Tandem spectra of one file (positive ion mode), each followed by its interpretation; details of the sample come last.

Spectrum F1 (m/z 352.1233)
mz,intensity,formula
60.045,10,C2H6NO+
70.065,4,C4H8N+
84.045,4,C4H6NO+
84.081,5,C5H10N+
85.029,4,C4H5O2+
97.028,4,C5H5O2+
100.076,9,C5H10NO+
101.060,31,C5H9O2+
112.039,4,
116.071,6,C5H10NO2+
118.086,100,C5H12NO2+
122.060,3,
126.055,8,C6H8NO2+
130.050,3,
134.060,4,
136.039,5,C7H6NO2+
138.055,7,C7H8NO2+
144.065,4,C6H10NO3+
150.055,10,C8H8NO2+
151.039,18,C8H7O3+
168.065,5,C8H10NO3+ (C5H12O7 lost)
178.050,13,C9H8NO3+ (C4H14O7 lost)
179.034,44,C9H7O4+ (C4H15NO6 lost)
180.037,5,
182.045,12,C8H8NO4+ (C5H14O6 lost)
186.076,7,C8H12NO4+ (C5H10O6 lost)
196.060,18,
197.044,5,
204.087,11,C8H14NO5+ (C5H8O5 lost)
214.071,3,
238.071,7,C11H12NO5+ (C2H10O5 lost)
256.081,5,C11H14NO6+ (C2H8O4 lost)
274.092,5,C11H16NO7+ (C2H6O3 lost)
298.091,4,
316.102,18,C13H18NO8+ (2 H2O lost)
334.113,8,C13H20NO9+ (H2O lost)
Best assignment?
Composition C13H22NO10+; not identified further. Observed at 22 s.

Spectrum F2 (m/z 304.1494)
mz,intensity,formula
70.065,20,C4H8N+
72.081,100,C4H10N+
84.044,12,C4H6NO+
84.081,95,C5H10N+
86.096,59,C5H12N+
87.055,8,C3H7N2O+
96.044,18,C5H6NO+
98.060,18,C5H8NO+
99.044,9,C5H7O2+
102.055,8,C4H8NO2+
114.055,10,C5H8NO2+ (C7H14N2O4 lost)
116.071,31,C5H10NO2+ (C7H12N2O4 lost)
126.055,23,C6H8NO2+ (C6H14N2O4 lost)
128.071,13,C6H10NO2+ (C6H12N2O4 lost)
129.102,33,C6H13N2O+ (C6H9NO5 lost)
130.050,13,C5H8NO3+ (C7H14N2O3 lost)
130.086,62,C6H12NO2+ (C6H10N2O4 lost)
133.061,25,C4H9N2O3+ (C8H13NO3 lost)
143.118,41,C7H15N2O+ (C5H7NO5 lost)
147.113,26,C6H15N2O2+ (C6H7NO4 lost)
148.060,14,C5H10NO4+ (C7H12N2O2 lost)
157.097,9,C7H13N2O2+ (C5H9NO4 lost)
160.133,9,C8H18NO2+ (C4H4N2O4 lost)
171.113,13,C8H15N2O2+ (C4H7NO4 lost)
171.149,20,C9H19N2O+ (C3H3NO5 lost)
185.092,19,C8H13N2O3+ (C4H9NO3 lost)
187.071,8,C7H11N2O4+ (C5H11NO2 lost)
189.123,8,C8H17N2O3+ (C4H5NO3 lost)
199.107,11,C9H15N2O3+ (C3H7NO3 lost)
199.144,8,C10H19N2O2+ (C2H3NO4 lost)
205.082,9,C7H13N2O5+ (C5H9NO lost)
240.134,9,C11H18N3O3+ (CH2O2 + H2O lost)
241.118,7,C11H17N2O4+ (CH5NO2 lost)
257.113,18,C11H17N2O5+ (CH5NO lost)
286.140,12,C12H20N3O5+ (H2O lost)
304.149,17,precursor
What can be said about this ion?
Likely formula C12H21N3O6 ([M+H]+, ion C12H22N3O6+). Observed at 22 s.

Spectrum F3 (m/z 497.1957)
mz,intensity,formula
60.045,2,
84.044,11,C4H6NO+
84.081,2,
86.096,7,
96.044,3,
97.028,1,
98.060,4,C5H8NO+
109.028,1,
110.071,1,
126.055,48,C6H8NO2+
127.039,1,
127.058,3,
132.102,3,
137.046,5,
138.055,100,C7H8NO2+
139.058,7,
144.065,15,C6H10NO3+
151.039,2,
168.065,34,C8H10NO3+
169.069,3,
178.050,1,
179.034,6,
182.045,2,
186.076,26,C8H12NO4+
187.079,2,
196.060,1,
204.087,53,C8H14NO5+ HexNAc oxonium
205.090,5,
222.097,4,
227.102,1,
261.143,2,
276.107,8,C11H18NO7+ (piece *C1C(CO)OC(O)C(NC(C)=O)C1OC(C)C(=O)O)
277.111,1,
316.102,8,
334.114,1,
447.347,1,
Best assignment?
C19H32N2O13, seen as [M+H]+. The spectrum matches (NAG)(NAM)-None, CC(=O)NC1C(OC2C(CO)OC(O)C(NC(C)=O)C2OC(C)C(=O)O)OC(CO)C(O)C1O (MSI level 2). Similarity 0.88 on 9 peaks. Observed at 24 s.

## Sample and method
Sample origin: Mus musculus
MS platform: Q Exactive
Sample: method: C18 UHPLC, Q Exactive, positive mode; material: feces; strain: C57BL/6N
Title: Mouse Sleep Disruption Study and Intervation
Tags: Sleep Disruption
MassIVE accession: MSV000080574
